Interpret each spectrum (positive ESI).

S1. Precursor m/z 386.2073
114.055 66 C5H8NO2+
227.154 63 C15H19N2+
255.149 17 C16H19N2O+
256.133 100 C16H18NO2+
273.159 33 C16H21N2O2+
275.200 31 C18H27O2+
304.227 29
322.238 20
330.145 18 C17H20N3O4+ (loss of C4H8)
350.232 45
Assignment: Ion C21H28N3O4+, likely [M+H]+ of C21H27N3O4; structure open. Confidence 0.97. Retention time: 9.8 min.

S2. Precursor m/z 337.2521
85.065 4 C5H9O+
209.132 40 C16H17+
210.136 4
211.148 4 C16H19+
223.148 4 C17H19+
227.143 23 C16H19O+
293.226 4 C22H29+ (loss of C2H4O)
319.242 34 C24H31+ (loss of H2O)
320.245 5
337.252 100 C24H33O+ precursor
Assignment: Best ion formula, uncertain: C24H33O+. Possibly formed in the source. Confidence 0.84. Retention time: 9.9 min.

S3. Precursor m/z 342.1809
253.133 16 C16H17N2O+ (loss of C3H7NO2)
254.164 7 C16H20N3+ (loss of C3H4O3)
269.129 10 C16H17N2O2+ (loss of C3H7NO)
282.160 10 C17H20N3O+ (loss of C2H4O2)
283.142 10
296.175 24 C18H22N3O+ (loss of CH2O2)
300.171 7 C17H22N3O2+ (loss of C2H2O)
324.170 100 C19H22N3O2+ (loss of H2O)
325.176 10
342.181 78 C19H24N3O3+ precursor
Assignment: Ion C19H24N3O3+, likely [M+H]+ of C19H23N3O3; structure open. Confidence 0.78. Retention time: 9.9 min.

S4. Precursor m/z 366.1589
69.071 3
117.055 3
182.049 35 C6H8N5S+
184.076 5 C12H10NO+
194.050 23 C7H8N5S+
200.071 7 C12H10NO2+
250.112 100 C11H16N5S+
251.115 7
366.158 22 C16H24N5O3S+ precursor
Assignment: Ion C16H24N5O3S+, likely [M+H]+ of C16H23N5O3S; structure open. Likely class: Purine nucleosides. Confidence 0.94. Retention time: 9.9 min.
Possible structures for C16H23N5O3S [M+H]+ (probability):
  CSc1nc(NCC=C(C)C)c2ncn(C3CC(O)C(CO)O3)c2n1 (in silico) 19%
  not listed 81%

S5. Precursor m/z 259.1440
69.071 2 C5H9+
212.107 3 C14H14NO+ (loss of CH5NO)
214.122 2 C14H16NO+ (loss of CH3NO)
214.142 2
215.118 30 C13H15N2O+ (loss of C2H4O)
216.121 2
230.117 13 C14H16NO2+ (loss of CH3N)
231.120 4
240.995 2
259.144 100 C15H19N2O2+ precursor
Assignment: Ion C15H19N2O2+, likely [M+H]+ of C15H18N2O2; structure open. Confidence 0.81. Retention time: 9.9 min.
Possible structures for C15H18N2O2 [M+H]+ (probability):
  4-(6-methoxy-4-methylquinolin-2-yl)morpholine, COc1ccc2nc(N3CCOCC3)cc(C)c2c1 7%
  4-(7-methoxy-4-methylquinolin-2-yl)morpholine, COc1ccc2c(C)cc(N3CCOCC3)nc2c1 7%
  4-(6-methoxy-2-methylquinolin-4-yl)morpholine, COc1ccc2nc(C)cc(N3CCOCC3)c2c1 4%
  not listed 82%

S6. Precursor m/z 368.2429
76.040 41 C2H6NO2+
81.070 20 C6H9+
95.086 22 C7H11+
131.086 27 C10H11+
257.190 29 C18H25O+
275.200 100 C18H27O2+ (loss of C2H7NO3)
304.227 95 C19H30NO2+ (loss of CH2O2 + H2O)
322.237 59 C19H32NO3+ (loss of CH2O2)
333.169 18
350.232 85 C20H32NO4+ (loss of H2O)
Assignment: Composition C20H34NO5+; not identified further. Confidence 1.00. Retention time: 9.9 min.

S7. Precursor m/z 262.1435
69.071 25 C5H9+
108.048 19
120.081 19 C8H10N+
148.075 14 C9H10NO+
162.128 100 C11H16N+
198.185 54
216.138 68 C14H18NO+ (loss of CH2O2)
229.033 17
244.055 19
244.134 45 C15H18NO2+ (loss of H2O)
Assignment: Ion C15H20NO3+, likely [M+H]+ of C15H19NO3; structure open. Confidence 0.93. Retention time: 9.9 min.
Possible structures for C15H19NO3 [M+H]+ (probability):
  4-(4-cyclopentylanilino)-4-oxobutanoic acid, O=C(O)CCC(=O)Nc1ccc(C2CCCC2)cc1 30%
  not listed 70%

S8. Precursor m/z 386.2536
76.040 23 C2H6NO2+
114.055 28 C5H8NO2+
227.154 20
256.133 39
257.190 18 C18H25O+
275.200 62 C18H27O2+
304.227 64 C19H30NO2+ (loss of CH6O4)
322.237 36 C19H32NO3+ (loss of CH2O2 + H2O)
350.232 100 C20H32NO4+ (loss of 2 H2O)
368.243 20 C20H34NO5+ (loss of H2O)
Assignment: Ion C20H36NO6+, likely [M+H]+ of C20H35NO6; structure open. Likely class: Carboxylic acids and derivatives. Confidence 0.96. Retention time: 9.9 min.

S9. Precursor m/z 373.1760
130.050 7 C5H8NO3+
130.065 18 C9H8N+
148.060 15 C5H10NO4+
198.128 100 C14H16N+
199.131 6
213.110 7
305.114 7 C15H17N2O5+ (loss of C5H8)
337.153 7 C20H21N2O3+ (loss of 2 H2O)
355.164 6 C20H23N2O4+ (loss of H2O)
373.176 7 C20H25N2O5+ precursor
Assignment: Ion C20H25N2O5+, likely [M+H]+ of C20H24N2O5; structure open. Confidence 0.99. Retention time: 9.9 min.
Possible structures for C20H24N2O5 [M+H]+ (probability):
  CC(C)=CCc1ccc2c(CC(=O)NC(CCC(=O)O)C(=O)O)c[nH]c2c1 (in silico) 13%
  CC(C)=CCc1cccc2[nH]cc(CC(=O)NC(CCC(=O)O)C(=O)O)c12 (in silico) 4%
  not listed 83%

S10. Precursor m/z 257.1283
69.071 2
212.107 6 C14H14NO+ (loss of CH3NO)
213.138 100 C14H17N2+ (loss of CO2)
214.142 10
216.101 4
229.133 3
230.117 18 C14H16NO2+ (loss of HCN)
257.129 6 C15H17N2O2+ precursor
Assignment: Best ion formula, uncertain: C15H17N2O2+. Confidence 0.87. Retention time: 9.9 min.

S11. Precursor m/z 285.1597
198.128 23 C14H16N+ (loss of C3H5NO2)
200.107 80 C13H14NO+ (loss of C4H7NO)
212.143 18 C15H18N+ (loss of C2H3NO2)
213.138 9 C14H17N2+ (loss of C3H4O2)
239.154 18 C16H19N2+ (loss of CH2O2)
241.133 18 C15H17N2O+ (loss of C2H4O)
241.170 18 C16H21N2+ (loss of CO2)
243.121 19
257.165 18 C16H21N2O+ (loss of CO)
285.159 100 C17H21N2O2+ precursor
Assignment: Composition C17H21N2O2+; not identified further. Confidence 1.00. Retention time: 9.9 min.

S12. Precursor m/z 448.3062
76.040 20 C2H6NO2+
103.039 14 C4H7O3+
158.081 15 C7H12NO3+
209.132 19 C16H17+
227.143 18 C16H19O+
319.242 31 C24H31+
337.252 59 C24H33O+
412.284 100 C26H38NO3+ (loss of 2 H2O)
413.287 14
430.294 19 C26H40NO4+ (loss of H2O)
Assignment: Composition C26H42NO5+; not identified further. Likely class: Steroids and steroid derivatives. Confidence 1.00. Retention time: 10.0 min.

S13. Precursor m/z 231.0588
88.022 19 C3H6NS+
144.044 100 C9H6NO+ (loss of C3H5NS)
145.048 3
231.059 19 C12H11N2OS+ precursor
Assignment: Ion C12H11N2OS+, likely [M+H]+ of C12H10N2OS; structure open. Confidence 0.98. Retention time: 10.0 min.
Possible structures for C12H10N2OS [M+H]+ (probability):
  3-(4,5-dihydro-1,3-thiazole-2-carbonyl)-1H-indole, O=C(C1=NCCS1)c1c[nH]c2ccccc12 45%
  not listed 55%

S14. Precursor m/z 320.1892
69.071 24 C5H9+
81.070 28 C6H9+
83.086 25 C6H11+
107.086 32 C8H11+
121.101 26 C9H13+
163.148 100 C12H19+
181.159 92 C12H21O+
235.121 52
303.162 83 C15H27O4S+ (loss of NH3)
320.190 30 C15H30NO4S+ precursor
Assignment: Composition C15H30NO4S+; not identified further. Confidence 1.00. Retention time: 10.0 min.

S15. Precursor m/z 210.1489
70.066 6 C4H8N+
86.097 4 C5H12N+
87.044 2 C4H7O2+
128.951 2
168.138 1 C10H18NO+ (loss of C2H2O)
169.097 1
175.097 1
182.118 2 C10H16NO2+ (loss of C2H4)
183.148 2
210.149 100 C12H20NO2+ precursor
Assignment: Composition C12H20NO2+; not identified further. Confidence 0.99. Retention time: 10.0 min.

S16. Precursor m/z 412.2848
76.040 23 C2H6NO2+
158.081 15 C7H12NO3+
199.148 8 C15H19+
209.132 14 C16H17+
213.163 15 C16H21+
227.143 12 C16H19O+
227.180 8 C17H23+
319.241 28 C24H31+ (loss of C2H7NO3)
337.252 63 C24H33O+ (loss of C2H5NO2)
412.284 100 C26H38NO3+ precursor
Assignment: Composition C26H38NO3+; not identified further. Possibly formed in the source. Confidence 0.99. Retention time: 10.0 min.

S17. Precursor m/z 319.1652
69.071 17 C5H9+
88.040 50 C3H6NO2+
130.050 21 C5H8NO3+
158.045 45 C6H8NO4+
162.128 100 C11H16N+
204.065 26 C11H10NO3+
214.123 50 C14H16NO+
242.118 46 C15H16NO2+ (loss of C2H7NO2)
260.129 18 C15H18NO3+ (loss of C2H5NO)
263.102 34 C13H15N2O4+ (loss of C4H8)
Assignment: Ion C17H23N2O4+, likely [M+H]+ of C17H22N2O4; structure open. Confidence 0.92. Retention time: 10.0 min.

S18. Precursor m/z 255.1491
69.071 13 C5H9+
70.886 6
145.077 6 C9H9N2+
146.060 14 C9H8NO+
213.138 100 C14H17N2+ (loss of C2H2O)
214.123 33 C14H16NO+ (loss of C2H3N)
214.142 5
227.081 19
255.149 35 C16H19N2O+ precursor
Assignment: Composition C16H19N2O+; not identified further. Confidence 0.97. Retention time: 10.1 min.

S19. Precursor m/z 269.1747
55.055 5 C4H7+
69.070 16 C5H9+
139.039 7 C7H7O3+
149.132 5 C11H17+
161.071 5
228.231 5
229.134 19
242.116 7
251.164 100 C15H23O3+ (loss of H2O)
252.168 7
Assignment: Ion C15H25O4+, likely [M+H]+ of C15H24O4; structure open. Confidence 0.72. Retention time: 10.1 min.

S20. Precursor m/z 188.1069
118.065 2 C8H8N+ (loss of C4H6O)
132.081 1 C9H10N+ (loss of C3H4O)
145.088 2 C10H11N+•
146.060 11 C9H8NO+ (loss of C3H6)
147.091 7
160.075 3 C10H10NO+ (loss of C2H4)
160.112 2 C11H14N+ (loss of CO)
170.060 9
173.084 3 C11H11NO+•
188.107 100 C12H14NO+ precursor
Assignment: Composition C12H14NO+; not identified further. Confidence 0.99. Retention time: 10.1 min.

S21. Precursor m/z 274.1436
69.071 100 C5H9+
118.065 27 C8H8N+
130.065 13 C9H8N+
186.127 50 C13H16N+ (loss of C3H4O3)
206.081 18 C11H12NO3+ (loss of C5H8)
212.107 38 C14H14NO+ (loss of C2H6O2)
214.086 27 C13H12NO2+ (loss of C3H8O)
228.102 23 C14H14NO2+ (loss of C2H6O)
256.134 25 C16H18NO2+ (loss of H2O)
274.144 55 C16H20NO3+ precursor
Assignment: Ion C16H20NO3+, likely [M+H]+ of C16H19NO3; structure open. Confidence 0.99. Retention time: 10.1 min.
Possible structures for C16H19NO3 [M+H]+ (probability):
  CC(C)=CCc1ccc2c(C(=O)C(O)CO)c[nH]c2c1 (in silico) 13%
  not listed 87%

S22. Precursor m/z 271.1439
69.070 7 C5H9+
225.138 100 C15H17N2+ (loss of CH2O2)
226.122 5 C15H16NO+ (loss of CH3NO)
226.142 11
230.118 5 C14H16NO2+ (loss of C2H3N)
231.113 22 C13H15N2O2+ (loss of C3H4)
253.133 19 C16H17N2O+ (loss of H2O)
254.117 7 C16H16NO2+ (loss of NH3)
255.113 9 C15H15N2O2+ (loss of CH4)
271.144 89 C16H19N2O2+ precursor
Assignment: Ion C16H19N2O2+, likely [M+H]+ of C16H18N2O2; structure open. Confidence 0.88. Retention time: 10.1 min.

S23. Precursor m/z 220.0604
121.065 6 C8H9O+ (loss of C3HNO3)
146.060 8 C9H8NO+ (loss of C2H2O3)
158.060 28 C10H8NO+ (loss of CH2O3)
174.055 100 C10H8NO2+ (loss of CH2O2)
175.058 6
176.071 14 C10H10NO2+ (loss of CO2)
180.102 3
Assignment: Ion C11H10NO4+, likely [M+H]+ of C11H9NO4; structure open. Confidence 0.91. Retention time: 10.1 min.

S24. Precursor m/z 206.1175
87.045 5 C4H7O2+
105.070 91 C8H9+
106.074 12
122.097 100 C8H12N+ (loss of C4H4O2)
123.100 15
146.096 3
164.107 89 C10H14NO+ (loss of C2H2O)
164.134 2
165.110 18
188.107 23 C12H14NO+ (loss of H2O)
Assignment: Ion C12H16NO2+, likely [M+H]+ of C12H15NO2; structure open. Confidence 0.99. Retention time: 10.1 min.

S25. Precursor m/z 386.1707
69.070 17 C5H9+
71.047 10
212.107 93 C14H14NO+
241.134 10 C15H17N2O+
256.132 63 C16H18NO2+
340.165 91 C19H22N3O3+ (loss of CH2O2)
340.202 11
368.119 11
368.160 100 C20H22N3O4+ (loss of H2O)
386.166 24 C20H24N3O5+ precursor
Assignment: Ion C20H24N3O5+, likely [M+H]+ of C20H23N3O5; structure open. Confidence 0.92. Retention time: 10.1 min.

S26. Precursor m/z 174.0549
86.097 5
87.044 2
118.066 6 C8H8N+ (loss of C2O2)
128.107 2
132.045 19 C8H6NO+ (loss of C2H2O)
132.065 2
132.102 2
146.060 69 C9H8NO+ (loss of CO)
150.014 6
174.055 100 C10H8NO2+ precursor
Assignment: Composition C10H8NO2+; not identified further. Likely class: Indoles and derivatives. Confidence 1.00. Retention time: 10.2 min.
Possible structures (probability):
  (2-oxo-2,3-dihydro-1H-indol-3-yl)acetic acid, O=C(O)CC1C(O)=Nc2ccccc21 as [M+H-H2O]+ 24%
  1,8b-dihydrofuro[2,3-b]indol-2-one, O=C1CC2C(=Nc3ccccc32)O1 as [M+H]+ 4%
  not listed 72%

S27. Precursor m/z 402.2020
84.081 21 C5H10N+
119.049 81 C8H7O+
120.053 12
130.065 19 C9H8N+
171.022 11
189.033 32
217.028 12
296.176 20 C18H22N3O+
314.186 100 C18H24N3O2+ (loss of C3H4O3)
356.196 46 C20H26N3O3+ (loss of CH2O2)
Assignment: Ion C21H28N3O5+, likely [M+H]+ of C21H27N3O5; structure open. Confidence 0.79. Retention time: 10.2 min.

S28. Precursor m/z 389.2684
235.148 12
245.153 23 C16H21O2+
253.158 15
271.169 23 C18H23O2+
317.226 26 C24H29+ (loss of H8O4)
335.237 68 C24H31O+ (loss of 3 H2O)
353.247 100 C24H33O2+ (loss of 2 H2O)
354.251 14
371.258 47 C24H35O3+ (loss of H2O)
389.269 27 C24H37O4+ precursor
Assignment: Composition C24H37O4+; not identified further. Confidence 1.00. Retention time: 10.2 min.

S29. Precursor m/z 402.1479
69.071 19 C5H9+
143.027 21 C5H7N2OS+
171.022 34
189.033 100
214.122 34 C14H16NO+
217.027 30
306.090 17 C14H16N3O3S+ (loss of C6H8O)
334.085 27 C15H16N3O4S+ (loss of C5H8)
374.153 18 C19H24N3O3S+ (loss of CO)
402.148 22 C20H24N3O4S+ precursor
Assignment: Composition C20H24N3O4S+; not identified further. Confidence 0.93. Retention time: 10.2 min.

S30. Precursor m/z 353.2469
143.085 11 C11H11+
235.148 29 C18H19+
245.153 19 C16H21O2+
253.158 26 C18H21O+
271.169 44 C18H23O2+ (loss of C6H10)
285.184 11 C19H25O2+ (loss of C5H8)
297.185 20 C20H25O2+ (loss of C4H8)
317.226 23 C24H29+ (loss of 2 H2O)
335.237 36 C24H31O+ (loss of H2O)
353.247 100 C24H33O2+ precursor
Assignment: Composition C24H33O2+; not identified further. Confidence 0.99. Co-elutes with S28, which gives this ion as a fragment: possibly formed in the source. Retention time: 10.2 min.

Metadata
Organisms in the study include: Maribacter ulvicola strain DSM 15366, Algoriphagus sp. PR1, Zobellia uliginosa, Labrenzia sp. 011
Extract: SPE with methanol steps (20, 50, 100%)
Medium: marine broth
Study: SPE extracts of four marine bacteria cultured in marine broth
Repository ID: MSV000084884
